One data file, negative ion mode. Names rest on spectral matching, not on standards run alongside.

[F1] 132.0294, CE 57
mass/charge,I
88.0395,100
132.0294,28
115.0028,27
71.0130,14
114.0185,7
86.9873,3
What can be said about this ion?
Composition C4H6NO4-; not identified further. Possibly formed in the source. It comes off at 3.0 min.
Peaks: m/z 71.0130 C3H3O2- (CH3NO2 lost); m/z 88.0395 C3H6NO2- (CO2 lost); m/z 114.0185 C4H4NO3- (H2O lost); m/z 115.0028 C4H3O4- (NH3 lost); m/z 132.0294 precursor

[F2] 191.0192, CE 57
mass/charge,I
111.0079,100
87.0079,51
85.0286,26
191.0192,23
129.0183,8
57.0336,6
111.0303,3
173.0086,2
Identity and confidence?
[M-H]-, C6H8O7, O=C(O)CC(O)(CC(=O)O)C(=O)O, Citric acid [level 2]. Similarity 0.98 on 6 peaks. It comes off at 3.0 min.
Peaks: m/z 57.0336 C3H5O-; m/z 85.0286 C4H5O2-; m/z 87.0079 C3H3O3-; m/z 111.0079 C5H3O3- (CH4O4 lost); m/z 129.0183 C5H5O4- (CH2O3 lost); m/z 173.0086 C6H5O6- (H2O lost); m/z 191.0192 precursor

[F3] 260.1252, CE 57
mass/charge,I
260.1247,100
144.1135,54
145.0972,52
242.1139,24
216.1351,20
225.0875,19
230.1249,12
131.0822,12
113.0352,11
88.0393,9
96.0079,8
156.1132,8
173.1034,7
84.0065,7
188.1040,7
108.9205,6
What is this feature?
Likely formula C10H19N3O5 ([M-H]-, ion C10H18N3O5-). It comes off at 3.0 min.
Peaks: m/z 88.0393 C3H6NO2-; m/z 96.0079 C4H2NO2-; m/z 113.0352 C4H5N2O2-; m/z 131.0822 C5H11N2O2-; m/z 144.1135 C6H14N3O-; m/z 145.0972 C6H13N2O2-; m/z 156.1132 C7H14N3O-; m/z 216.1351 C9H18N3O3- (CO2 lost); m/z 225.0875 C10H13N2O4- (H2O + NH3 lost); m/z 242.1139 C10H16N3O4- (H2O lost); m/z 260.1247 precursor
Ranked candidates for C10H19N3O5 [M-H]-: Alpha-Aspartyl-lysine, NCCCCC(NC(=O)C(N)CC(=O)O)C(=O)O: 0.30; H-Lys-Asp-OH, NCCCCC(N)C(=O)NC(CC(=O)O)C(=O)O: 0.06; NC(CCCCNC(=O)C(N)CC(=O)O)C(=O)O: 0.05; not listed: 0.59

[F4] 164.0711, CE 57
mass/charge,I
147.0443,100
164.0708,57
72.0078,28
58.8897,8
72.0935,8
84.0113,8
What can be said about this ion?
Likely formula C9H11NO2 ([M-H]-, ion C9H10NO2-). It comes off at 3.0 min.
Peaks: m/z 72.0078 C2H2NO2- (C7H8 lost); m/z 147.0443 C9H7O2- (NH3 lost); m/z 164.0708 precursor

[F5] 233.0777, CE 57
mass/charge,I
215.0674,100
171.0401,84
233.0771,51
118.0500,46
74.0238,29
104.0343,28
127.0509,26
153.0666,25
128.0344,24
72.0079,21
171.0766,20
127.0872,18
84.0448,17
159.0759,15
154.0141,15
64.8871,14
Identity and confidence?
Likely formula C8H14N2O6 ([M-H]-, ion C8H13N2O6-). It comes off at 3.0 min.
Peaks: m/z 72.0079 C2H2NO2-; m/z 74.0238 C2H4NO2-; m/z 84.0448 C4H6NO-; m/z 104.0343 C3H6NO3-; m/z 118.0500 C4H8NO3-; m/z 127.0509 C5H7N2O2-; m/z 127.0872 C6H11N2O-; m/z 128.0344 C5H6NO3-; m/z 153.0666 C7H9N2O2- (CH4O4 lost); m/z 154.0141 C6H4NO4- (C2H9NO2 lost); m/z 159.0759 C6H11N2O3- (C2H2O3 lost); m/z 171.0401 C6H7N2O4- (C2H6O2 lost); m/z 171.0766 C7H11N2O3- (CH2O3 lost); m/z 215.0674 C8H11N2O5- (H2O lost); m/z 233.0771 precursor
Ranked candidates for C8H14N2O6 [M-H]-: aspartylthreonine, CC(O)C(NC(=O)C(N)CC(=O)O)C(=O)O: 0.35; H-glu-ser-oh, NC(CCC(=O)O)C(=O)NC(CO)C(=O)O: 0.04; beta-aspartyl-threonine, CC(O)C(NC(=O)CC(N)C(=O)O)C(=O)O: 0.03; not listed: 0.58

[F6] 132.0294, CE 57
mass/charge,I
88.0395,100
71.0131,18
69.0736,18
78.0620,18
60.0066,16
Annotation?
Composition C4H6NO4-; not identified further. Class: Carboxylic acids and derivatives. Possibly formed in the source. It comes off at 3.0 min.
Peaks: m/z 71.0131 C3H3O2- (CH3NO2 lost); m/z 88.0395 C3H6NO2- (CO2 lost)

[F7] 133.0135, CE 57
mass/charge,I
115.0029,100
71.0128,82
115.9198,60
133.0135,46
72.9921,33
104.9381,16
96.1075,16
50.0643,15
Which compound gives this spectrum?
Composition C4H5O5-; not identified further. It comes off at 3.0 min.
Peaks: m/z 71.0128 C3H3O2- (CH2O3 lost); m/z 72.9921 C2HO3- (C2H4O2 lost); m/z 115.0029 C4H3O4- (H2O lost); m/z 133.0135 precursor

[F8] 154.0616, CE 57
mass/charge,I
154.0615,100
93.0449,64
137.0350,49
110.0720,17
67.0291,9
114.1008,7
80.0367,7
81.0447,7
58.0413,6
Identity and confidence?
[M-H]- of histidine (C6H9N3O2); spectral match. OC(=O)C(N)Cc1cnc[nH]1. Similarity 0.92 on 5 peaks. It comes off at 3.0 min.
Peaks: m/z 81.0447 C4H5N2- (C2H3NO2 lost); m/z 93.0449 C5H5N2- (CH3NO2 lost); m/z 110.0720 C5H8N3- (CO2 lost); m/z 137.0350 C6H5N2O2- (NH3 lost); m/z 154.0615 precursor

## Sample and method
Mass spectrometer: Thermo Q Exactive HF hybrid Orbitrap
Run type: medium control
Material: bacterial growth medium
Dose: 20 µM
Medium: Brain Heart Infusion
Treatment: Alosetronmonohydrochloride
Study: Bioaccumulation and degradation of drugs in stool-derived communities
